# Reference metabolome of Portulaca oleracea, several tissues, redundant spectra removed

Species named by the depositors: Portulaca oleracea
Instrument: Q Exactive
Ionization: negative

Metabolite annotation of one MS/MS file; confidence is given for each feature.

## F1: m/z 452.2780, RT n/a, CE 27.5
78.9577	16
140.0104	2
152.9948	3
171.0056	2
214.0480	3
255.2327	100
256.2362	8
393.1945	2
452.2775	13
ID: Lipid: LPE 16:0 (C21H44NO7P, [M-H]-). Branching and the place of the chain on the backbone are not determined.
Annotated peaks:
  452.2775 = C21H43NO7P- precursor
  255.2327 = C16H31O2-

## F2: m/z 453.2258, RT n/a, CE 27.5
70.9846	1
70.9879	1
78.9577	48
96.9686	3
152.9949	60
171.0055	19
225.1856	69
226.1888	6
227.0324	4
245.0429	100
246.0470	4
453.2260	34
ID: [M-H]- of LPG 14:1, C20H39O9P (rule-based lipid annotation). Double-bond position and branching are not determined.
Annotated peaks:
  453.2260 = C20H38O9P- precursor
  245.0429 = C6H14O8P-
  225.1856 = C14H25O2-

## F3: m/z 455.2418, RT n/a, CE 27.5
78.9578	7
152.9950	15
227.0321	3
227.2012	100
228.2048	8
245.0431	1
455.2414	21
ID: [M-H]- of LPG 14:0, C20H41O9P (rule-based lipid annotation).
Annotated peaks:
  455.2414 = C20H40O9P- precursor
  227.2012 = C14H27O2-

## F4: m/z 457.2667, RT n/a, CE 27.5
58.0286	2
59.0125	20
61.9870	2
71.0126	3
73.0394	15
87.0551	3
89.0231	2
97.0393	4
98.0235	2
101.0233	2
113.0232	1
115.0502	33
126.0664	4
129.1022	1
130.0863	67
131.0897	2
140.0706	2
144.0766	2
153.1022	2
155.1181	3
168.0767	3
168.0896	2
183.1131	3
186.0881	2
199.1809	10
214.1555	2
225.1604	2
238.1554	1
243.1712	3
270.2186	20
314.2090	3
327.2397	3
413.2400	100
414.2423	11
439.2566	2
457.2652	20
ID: Likely formula C21H38N4O7 ([M-H]-, ion C21H37N4O7-). Likely class: Carboxylic acids and derivatives.
Annotated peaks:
  457.2652 = C21H37N4O7- precursor
  413.2400 = C19H33N4O6-
  270.2186 = C14H28N3O2-
  199.1809 = C11H23N2O-

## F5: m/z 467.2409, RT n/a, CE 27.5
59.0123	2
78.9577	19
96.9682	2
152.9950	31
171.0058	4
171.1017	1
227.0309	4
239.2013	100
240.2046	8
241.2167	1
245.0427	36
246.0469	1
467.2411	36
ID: Lipid: LPG 15:1 (C21H41O9P, [M-H]-).
Annotated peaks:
  467.2411 = C21H40O9P- precursor
  245.0427 = C6H14O8P-
  239.2013 = C15H27O2-
  171.0058 = C3H8O6P-

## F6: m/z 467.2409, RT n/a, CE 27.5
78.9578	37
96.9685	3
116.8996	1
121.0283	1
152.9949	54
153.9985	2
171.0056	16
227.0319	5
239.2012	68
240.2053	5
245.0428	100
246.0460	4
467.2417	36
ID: Lipid: LPG 15:1 (C21H41O9P, [M-H]-). Double-bond position and branching are not determined.
Annotated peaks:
  467.2417 = C21H40O9P- precursor
  245.0428 = C6H14O8P-
  239.2012 = C15H27O2-
  227.0319 = C6H12O7P-

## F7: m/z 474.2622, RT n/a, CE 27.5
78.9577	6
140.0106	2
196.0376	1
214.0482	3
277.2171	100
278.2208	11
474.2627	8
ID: [M-H]- of LPE 18:3, C23H42NO7P (rule-based lipid annotation). The chain is known only by its carbons and double bonds.
Annotated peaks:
  474.2627 = C23H41NO7P- precursor
  277.2171 = C18H29O2-

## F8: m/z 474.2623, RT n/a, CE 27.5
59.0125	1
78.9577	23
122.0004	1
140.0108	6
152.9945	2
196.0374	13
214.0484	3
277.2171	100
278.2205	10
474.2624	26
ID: lysophosphatidylethanolamine; LPE 18:3; C23H42NO7P; [M-H]-. The chain is known only by its carbons and double bonds.
Annotated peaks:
  474.2624 = C23H41NO7P- precursor
  277.2171 = C18H29O2-
  196.0374 = C5H11NO5P-

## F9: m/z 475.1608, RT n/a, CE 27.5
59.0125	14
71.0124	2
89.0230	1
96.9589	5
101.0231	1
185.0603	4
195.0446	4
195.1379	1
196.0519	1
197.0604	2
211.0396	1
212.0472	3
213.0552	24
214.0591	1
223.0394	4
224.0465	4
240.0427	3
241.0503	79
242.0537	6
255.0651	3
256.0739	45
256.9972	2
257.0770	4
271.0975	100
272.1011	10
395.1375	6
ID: Likely formula C24H28O10 ([M-H]-, ion C24H27O10-).
Annotated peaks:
  271.0975 = C16H15O4-
  256.0739 = C15H12O4-•
  241.0503 = C14H9O4-
  213.0552 = C13H9O3-
  195.0446 = C13H7O2-

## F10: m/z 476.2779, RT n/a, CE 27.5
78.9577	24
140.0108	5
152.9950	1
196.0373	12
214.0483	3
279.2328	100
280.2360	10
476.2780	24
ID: Lipid: LPE 18:2 (C23H44NO7P, [M-H]-). The chain is known only by its carbons and double bonds.
Annotated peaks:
  476.2780 = C23H43NO7P- precursor
  279.2328 = C18H31O2-
  196.0373 = C5H11NO5P-

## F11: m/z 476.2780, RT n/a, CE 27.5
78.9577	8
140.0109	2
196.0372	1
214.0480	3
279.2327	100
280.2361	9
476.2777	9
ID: Level 3: LPE 18:2 | C23H44NO7P | [M-H]-. The chain is known only by its carbons and double bonds.
Annotated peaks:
  476.2777 = C23H43NO7P- precursor
  279.2327 = C18H31O2-

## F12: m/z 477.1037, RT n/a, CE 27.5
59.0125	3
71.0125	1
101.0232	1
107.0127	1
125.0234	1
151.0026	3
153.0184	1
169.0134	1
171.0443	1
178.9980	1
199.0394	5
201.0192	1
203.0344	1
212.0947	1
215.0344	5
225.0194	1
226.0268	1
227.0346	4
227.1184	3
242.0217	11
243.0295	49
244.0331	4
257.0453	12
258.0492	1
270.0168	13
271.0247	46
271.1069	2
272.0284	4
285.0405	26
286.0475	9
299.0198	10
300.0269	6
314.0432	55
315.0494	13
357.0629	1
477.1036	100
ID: [M-H]- of Isorhamnetin-3-O-glucoside (C22H22O12); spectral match. COc1cc(-c2oc3cc(O)cc(O)c3c(=O)c2OC2OC(CO)C(O)C(O)C2O)ccc1O Regioisomers cannot be ruled out by MS2. Belongs to Phenylpropanoids and polyketides > Flavonoids.
Annotated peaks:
  477.1036 = C22H21O12- precursor
  314.0432 = C16H10O7-•
  285.0405 = C15H9O6-
  257.0453 = C14H9O5-
  243.0295 = C13H7O5-
  227.0346 = C13H7O4-
  215.0344 = C12H7O4-
  199.0394 = C12H7O3-

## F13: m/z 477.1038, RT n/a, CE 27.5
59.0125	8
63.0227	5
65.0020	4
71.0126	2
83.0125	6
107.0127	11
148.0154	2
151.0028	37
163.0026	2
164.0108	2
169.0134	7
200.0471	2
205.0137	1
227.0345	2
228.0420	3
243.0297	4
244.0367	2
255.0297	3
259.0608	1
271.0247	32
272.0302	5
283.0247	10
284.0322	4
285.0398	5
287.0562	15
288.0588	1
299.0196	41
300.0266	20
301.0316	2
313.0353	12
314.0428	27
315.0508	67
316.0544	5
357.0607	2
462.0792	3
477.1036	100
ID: Isorhamnetin-3-O-glucoside, COc1cc(-c2oc3cc(O)cc(O)c3c(=O)c2OC2OC(CO)C(O)C(O)C2O)ccc1O or a close isomer (C22H22O12, [M-H]-). Likely class: Flavonoids.
Annotated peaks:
  477.1036 = C22H21O12- precursor
  315.0508 = C16H11O7-
  314.0428 = C16H10O7-•
  313.0353 = C16H9O7-
  287.0562 = C15H11O6-
  285.0398 = C15H9O6-
  243.0297 = C13H7O5-
Chance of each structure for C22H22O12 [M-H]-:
  Isorhamnetin-3-O-glucoside, COc1cc(-c2oc3cc(O)cc(O)c3c(=O)c2OC2OC(CO)C(O)C(O)C2O)ccc1O: 42%
  isorhamnetin 4'-O-glucopyranoside, COc1cc(-c2oc3cc(O)cc(O)c3c(=O)c2O)ccc1OC1OC(CO)C(O)C(O)C1O: 4%
  not listed: 54%

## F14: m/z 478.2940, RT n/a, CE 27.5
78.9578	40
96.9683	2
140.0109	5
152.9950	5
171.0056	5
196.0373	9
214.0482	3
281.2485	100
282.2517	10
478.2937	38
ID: lysophosphatidylethanolamine; LPE 18:1; C23H46NO7P; [M-H]-. The chain is known only by its carbons and double bonds.
Annotated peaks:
  478.2937 = C23H45NO7P- precursor
  281.2485 = C18H33O2-
  196.0373 = C5H11NO5P-
  171.0056 = C3H8O6P-

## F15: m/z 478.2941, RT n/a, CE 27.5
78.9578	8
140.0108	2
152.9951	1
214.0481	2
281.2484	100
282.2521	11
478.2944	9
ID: Level 3: LPE 18:1 | C23H46NO7P | [M-H]-. The chain is known only by its carbons and double bonds.
Annotated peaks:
  478.2944 = C23H45NO7P- precursor
  281.2484 = C18H33O2-

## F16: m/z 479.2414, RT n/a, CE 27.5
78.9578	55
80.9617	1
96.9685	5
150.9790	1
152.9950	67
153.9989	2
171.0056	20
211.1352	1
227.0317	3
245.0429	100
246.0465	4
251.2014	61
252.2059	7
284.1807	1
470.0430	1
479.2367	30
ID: Level 3: LPG 16:2 | C22H41O9P | [M-H]-. The chain is known only by its carbons and double bonds.
Annotated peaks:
  479.2367 = C22H40O9P- precursor
  251.2014 = C16H27O2-
  245.0429 = C6H14O8P-

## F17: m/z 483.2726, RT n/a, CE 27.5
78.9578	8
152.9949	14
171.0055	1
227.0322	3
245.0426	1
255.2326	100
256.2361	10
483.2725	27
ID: Fragments are those of a lysophosphatidylglycerol. Mass fits LPG 16:0, C22H45O9P, as [M-H]-.
Annotated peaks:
  483.2725 = C22H44O9P- precursor
  255.2326 = C16H31O2-

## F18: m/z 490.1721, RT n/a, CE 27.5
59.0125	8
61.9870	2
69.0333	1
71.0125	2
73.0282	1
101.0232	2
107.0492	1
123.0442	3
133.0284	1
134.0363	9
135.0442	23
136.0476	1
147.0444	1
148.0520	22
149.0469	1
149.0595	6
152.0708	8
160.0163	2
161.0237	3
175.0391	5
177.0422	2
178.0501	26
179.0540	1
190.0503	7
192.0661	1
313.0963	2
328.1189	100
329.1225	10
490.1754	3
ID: Not annotated.
